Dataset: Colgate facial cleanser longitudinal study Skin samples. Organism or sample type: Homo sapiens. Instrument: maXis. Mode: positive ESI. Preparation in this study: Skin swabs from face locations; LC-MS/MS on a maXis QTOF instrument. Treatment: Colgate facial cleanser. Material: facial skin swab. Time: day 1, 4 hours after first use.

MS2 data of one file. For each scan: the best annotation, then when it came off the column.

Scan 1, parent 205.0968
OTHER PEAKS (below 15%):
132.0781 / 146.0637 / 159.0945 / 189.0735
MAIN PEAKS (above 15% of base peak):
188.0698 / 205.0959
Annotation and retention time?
[M+H]+ of Tryptophan (C11H12N2O2); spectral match. NC(Cc1c[nH]c2ccccc12)C(=O)O Could also be O=C(O)CNCc1c[nH]c2ccccc12. It comes off at 0.77 min.
Annotated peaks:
  m/z 188.0698 C11H10NO2+ (NH3 lost)
  m/z 205.0959 precursor

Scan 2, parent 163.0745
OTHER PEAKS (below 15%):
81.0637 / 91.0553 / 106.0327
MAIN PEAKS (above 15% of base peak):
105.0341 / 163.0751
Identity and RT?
The ion is C10H11O2+. Possibly formed in the source. (p = 0.92). It comes off at 4.04 min.
Annotated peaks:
  m/z 91.0553 C7H7+ (C3H4O2 lost)
  m/z 105.0341 C7H5O+ (C3H6O lost)
  m/z 163.0751 precursor

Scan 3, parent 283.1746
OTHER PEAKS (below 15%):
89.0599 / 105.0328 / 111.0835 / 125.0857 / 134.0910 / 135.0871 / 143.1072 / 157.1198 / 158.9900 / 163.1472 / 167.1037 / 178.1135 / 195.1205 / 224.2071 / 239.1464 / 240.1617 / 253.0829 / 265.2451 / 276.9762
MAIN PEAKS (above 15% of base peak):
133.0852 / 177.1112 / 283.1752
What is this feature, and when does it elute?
The ion is C12H27O7+. Possibly formed in the source. (p = 0.99). It comes off at 2.09 min.
Annotated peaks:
  m/z 89.0599 C4H9O2+
  m/z 105.0328 C7H5O+
  m/z 133.0852 C6H13O3+
  m/z 143.1072 C8H15O2+
  m/z 177.1112 C8H17O4+
  m/z 283.1752 precursor

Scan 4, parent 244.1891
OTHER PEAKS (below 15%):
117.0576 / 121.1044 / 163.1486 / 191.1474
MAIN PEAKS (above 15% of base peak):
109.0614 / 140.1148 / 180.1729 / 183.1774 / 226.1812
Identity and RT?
Ion C13H26NO3+, likely [M+H]+ of C13H25NO3; structure open. (p = 0.93). It comes off at 4.07 min.
Annotated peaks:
  m/z 163.1486 C12H19+ (CH7NO3 lost)
  m/z 180.1729 C12H22N+ (CH2O2 + H2O lost)
  m/z 226.1812 C13H24NO2+ (H2O lost)

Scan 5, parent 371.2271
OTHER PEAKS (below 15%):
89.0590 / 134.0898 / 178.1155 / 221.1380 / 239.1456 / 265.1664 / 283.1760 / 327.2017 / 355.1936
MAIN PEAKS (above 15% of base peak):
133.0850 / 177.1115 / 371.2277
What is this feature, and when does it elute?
The ion is C16H35O9+. (p = 1.00). It comes off at 2.41 min.
Annotated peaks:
  m/z 89.0590 C4H9O2+
  m/z 133.0850 C6H13O3+
  m/z 177.1115 C8H17O4+
  m/z 221.1380 C10H21O5+
  m/z 283.1760 C12H27O7+ (C4H8O2 lost)
  m/z 327.2017 C14H31O8+ (C2H4O lost)
  m/z 355.1936 C15H31O9+ (CH4 lost)
  m/z 371.2277 precursor

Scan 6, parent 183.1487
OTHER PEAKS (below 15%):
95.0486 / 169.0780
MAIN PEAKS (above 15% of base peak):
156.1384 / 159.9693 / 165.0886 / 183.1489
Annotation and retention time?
The ion is C10H19N2O+. (p = 0.96). It comes off at 3.32 min.
Annotated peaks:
  m/z 95.0486 C6H7O+ (C4H12N2 lost)
  m/z 156.1384 C9H18NO+ (HCN lost)
  m/z 183.1489 precursor

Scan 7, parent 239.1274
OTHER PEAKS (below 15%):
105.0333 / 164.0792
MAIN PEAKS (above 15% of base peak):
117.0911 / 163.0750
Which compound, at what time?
Ion C13H19O4+, likely [M+H]+ of C13H18O4; structure open. (p = 0.98). It comes off at 4.11 min.
Annotated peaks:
  m/z 105.0333 C7H5O+
  m/z 117.0911 C6H13O2+
  m/z 163.0750 C10H11O2+ (C3H8O2 lost)
Ranked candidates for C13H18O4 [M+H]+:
  1-(2-hydroxypropoxy)propan-2-yl benzoate, CC(O)COCC(C)OC(=O)c1ccccc1 0.30
  3-(3-hydroxypropoxy)propyl benzoate, O=C(OCCCOCCCO)c1ccccc1 0.12
  2-(2-hydroxypropoxy)propyl benzoate, CC(O)COC(C)COC(=O)c1ccccc1 0.06
  1-(1-hydroxypropan-2-yloxy)propan-2-yl benzoate, CC(CO)OCC(C)OC(=O)c1ccccc1 0.06
  2-(1-hydroxypropan-2-yloxy)propyl benzoate, CC(CO)OC(C)COC(=O)c1ccccc1 0.03
  other 0.43

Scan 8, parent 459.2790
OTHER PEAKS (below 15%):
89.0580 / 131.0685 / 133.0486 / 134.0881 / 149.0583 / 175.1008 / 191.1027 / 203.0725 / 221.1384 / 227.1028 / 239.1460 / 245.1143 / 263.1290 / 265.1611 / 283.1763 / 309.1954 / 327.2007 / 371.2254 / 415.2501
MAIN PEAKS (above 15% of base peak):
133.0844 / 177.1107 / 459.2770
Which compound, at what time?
[M+H]+ of C20H42O11: decaethylene glycol, OCCOCCOCCOCCOCCOCCOCCOCCOCCOCCO. Likely class: Organooxygen compounds. (p = 0.93). It comes off at 2.57 min.
Annotated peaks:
  m/z 133.0486 C5H9O4+
  m/z 133.0844 C6H13O3+ (*CCOCCOCCO)
  m/z 149.0583 C9H9O2+
  m/z 177.1107 C8H17O4+ (*CCOCCOCCOCCO)
  m/z 221.1384 C10H21O5+ (*CCOCCOCCOCCOCCO)
  m/z 283.1763 C12H27O7+ (*OCCOCCOCCOCCOCCOCCO)
  m/z 327.2007 C14H31O8+ (*OCCOCCOCCOCCOCCOCCOCCO)
  m/z 371.2254 C16H35O9+ (*OCCOCCOCCOCCOCCOCCOCCOCCO)
  m/z 415.2501 C18H39O10+ (C2H4O lost)
  m/z 459.2770 precursor
Ranked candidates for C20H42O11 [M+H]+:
  decaethylene glycol, OCCOCCOCCOCCOCCOCCOCCOCCOCCOCCO 0.93
  other 0.07

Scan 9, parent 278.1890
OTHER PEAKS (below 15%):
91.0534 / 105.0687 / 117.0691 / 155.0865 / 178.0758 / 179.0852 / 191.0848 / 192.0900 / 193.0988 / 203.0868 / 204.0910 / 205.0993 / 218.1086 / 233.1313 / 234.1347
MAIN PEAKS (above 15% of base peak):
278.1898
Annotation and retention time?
The ion is C20H24N+. (p = 1.00). It comes off at 4.18 min.
Annotated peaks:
  m/z 91.0534 C7H7+
  m/z 105.0687 C8H9+
  m/z 117.0691 C9H9+
  m/z 155.0865 C12H11+
  m/z 179.0852 C14H11+ (C6H13N lost)
  m/z 191.0848 C15H11+ (C5H13N lost)
  m/z 205.0993 C16H13+ (C4H11N lost)
  m/z 233.1313 C18H17+ (C2H7N lost)
  m/z 278.1898 precursor

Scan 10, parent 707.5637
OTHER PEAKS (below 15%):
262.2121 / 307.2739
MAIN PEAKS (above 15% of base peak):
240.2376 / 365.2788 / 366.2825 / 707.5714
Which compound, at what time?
The ion is C38H76N4NaO6+. (p = 0.98). It comes off at 4.66 min.

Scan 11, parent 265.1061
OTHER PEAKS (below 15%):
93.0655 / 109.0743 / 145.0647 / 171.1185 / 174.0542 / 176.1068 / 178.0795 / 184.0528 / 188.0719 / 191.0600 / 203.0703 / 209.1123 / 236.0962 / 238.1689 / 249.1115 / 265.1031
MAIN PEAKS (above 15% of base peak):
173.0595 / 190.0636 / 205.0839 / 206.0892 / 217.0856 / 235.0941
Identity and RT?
The ion is C14H17O5+. (p = 0.99). It comes off at 3.08 min.
Annotated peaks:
  m/z 145.0647 C10H9O+
  m/z 173.0595 C11H9O2+ (C3H8O3 lost)
  m/z 203.0703 C12H11O3+ (C2H6O2 lost)
  m/z 205.0839 C12H13O3+ (C2H4O2 lost)
  m/z 217.0856 C13H13O3+ (CH4O2 lost)
  m/z 235.0941 C13H15O4+ (CH2O lost)
